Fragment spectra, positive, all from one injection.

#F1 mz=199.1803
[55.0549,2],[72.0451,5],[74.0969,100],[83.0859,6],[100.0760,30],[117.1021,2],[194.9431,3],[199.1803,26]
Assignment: C11H23N2O+; most likely C11H22N2O as [M+H]+. No structure assigned. Estimated probability 0.96. RT = 83 s.
Peak formulas, by exact mass: 199.1803: C11H23N2O+ precursor; 100.0760: C5H10NO+; 83.0859: C6H11+; 74.0969: C4H12N+; 72.0451: C3H6NO+
Possible structures for C11H22N2O [M+H]+ (probability): 3-cyclohexyl-1,1-diethylurea, CCN(CC)C(=O)NC1CCCCC1 (20%); other (80%)

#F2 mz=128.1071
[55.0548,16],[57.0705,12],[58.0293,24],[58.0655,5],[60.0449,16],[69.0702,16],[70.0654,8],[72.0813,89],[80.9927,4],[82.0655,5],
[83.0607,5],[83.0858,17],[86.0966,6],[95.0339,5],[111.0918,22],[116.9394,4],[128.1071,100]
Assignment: Ion formula C7H14NO+; adduct and structure open. Estimated probability 0.97. RT = 72 s.
Peak formulas, by exact mass: 128.1071: C7H14NO+ precursor; 86.0966: C5H12N+; 83.0858: C6H11+; 82.0655: C5H8N+; 72.0813: C4H10N+; 70.0654: C4H8N+; 69.0702: C5H9+; 60.0449: C2H6NO+; 58.0655: C3H8N+; 58.0293: C2H4NO+; 57.0705: C4H9+; 55.0548: C4H7+

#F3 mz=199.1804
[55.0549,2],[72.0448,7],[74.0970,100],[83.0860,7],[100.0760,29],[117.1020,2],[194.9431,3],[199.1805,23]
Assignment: C11H23N2O+; most likely C11H22N2O as [M+H]+. No structure assigned. Estimated probability 0.96. RT = 71 s.
Peak formulas, by exact mass: 199.1805: C11H23N2O+ precursor; 100.0760: C5H10NO+; 83.0860: C6H11+; 74.0970: C4H12N+; 72.0448: C3H6NO+
Possible structures for C11H22N2O [M+H]+ (probability): 3-cyclohexyl-1,1-diethylurea, CCN(CC)C(=O)NC1CCCCC1 (20%); other (80%)

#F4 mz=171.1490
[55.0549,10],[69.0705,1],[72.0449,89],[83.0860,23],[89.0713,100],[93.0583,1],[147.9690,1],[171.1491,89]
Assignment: C9H19N2O+; most likely C9H18N2O as [M+H]+. No structure assigned. Estimated probability 0.91. RT = 81 s.
Peak formulas, by exact mass: 171.1491: C9H19N2O+ precursor; 89.0713: C3H9N2O+; 83.0860: C6H11+; 72.0449: C3H6NO+; 55.0549: C4H7+
Possible structures for C9H18N2O [M+H]+ (probability): 3-Cyclohexyl-1,1-dimethylurea, CN(C)C(=O)NC1CCCCC1 (28%); other (72%)

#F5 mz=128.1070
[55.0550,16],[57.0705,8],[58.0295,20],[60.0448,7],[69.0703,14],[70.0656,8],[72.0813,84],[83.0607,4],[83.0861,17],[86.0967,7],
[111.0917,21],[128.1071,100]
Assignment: Ion formula C7H14NO+; adduct and structure open. Estimated probability 0.97. RT = 77 s.
Peak formulas, by exact mass: 128.1071: C7H14NO+ precursor; 86.0967: C5H12N+; 83.0861: C6H11+; 72.0813: C4H10N+; 70.0656: C4H8N+; 69.0703: C5H9+; 60.0448: C2H6NO+; 58.0295: C2H4NO+; 57.0705: C4H9+; 55.0550: C4H7+

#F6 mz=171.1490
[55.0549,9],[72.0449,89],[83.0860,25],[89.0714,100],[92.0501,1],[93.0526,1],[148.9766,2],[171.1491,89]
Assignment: C9H19N2O+; most likely C9H18N2O as [M+H]+. No structure assigned. Estimated probability 0.91. RT = 76 s.
Peak formulas, by exact mass: 171.1491: C9H19N2O+ precursor; 89.0714: C3H9N2O+; 83.0860: C6H11+; 72.0449: C3H6NO+; 55.0549: C4H7+
Possible structures for C9H18N2O [M+H]+ (probability): 3-Cyclohexyl-1,1-dimethylurea, CN(C)C(=O)NC1CCCCC1 (28%); other (72%)

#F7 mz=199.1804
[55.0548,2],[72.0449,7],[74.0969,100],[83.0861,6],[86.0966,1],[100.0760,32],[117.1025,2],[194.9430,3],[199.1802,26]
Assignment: C11H23N2O+; most likely C11H22N2O as [M+H]+. No structure assigned. Likely class: Organic carbonic acids and derivatives. Estimated probability 0.96. RT = 76 s.
Peak formulas, by exact mass: 199.1802: C11H23N2O+ precursor; 100.0760: C5H10NO+; 83.0861: C6H11+; 74.0969: C4H12N+; 72.0449: C3H6NO+
Possible structures for C11H22N2O [M+H]+ (probability): 3-cyclohexyl-1,1-diethylurea, CCN(CC)C(=O)NC1CCCCC1 (20%); other (80%)

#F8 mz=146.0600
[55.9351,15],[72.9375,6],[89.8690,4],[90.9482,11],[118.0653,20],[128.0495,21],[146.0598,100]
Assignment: Ion formula C9H8NO+; adduct and structure open. Estimated probability 1.00. RT = 74 s.
Peak formulas, by exact mass: 146.0598: C9H8NO+ precursor; 128.0495: C9H6N+; 118.0653: C8H8N+

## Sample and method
The study covers: Pseudomonas fluorescens CHA0, Pseudomonas donghuensis, Pseudomonas chlororaphis
MS platform: Q Exactive HF
Preparation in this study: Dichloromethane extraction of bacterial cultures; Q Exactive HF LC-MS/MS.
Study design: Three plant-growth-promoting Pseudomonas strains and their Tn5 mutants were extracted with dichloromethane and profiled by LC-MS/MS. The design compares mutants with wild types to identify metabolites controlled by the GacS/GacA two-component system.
Extract: dichloromethane
Dataset: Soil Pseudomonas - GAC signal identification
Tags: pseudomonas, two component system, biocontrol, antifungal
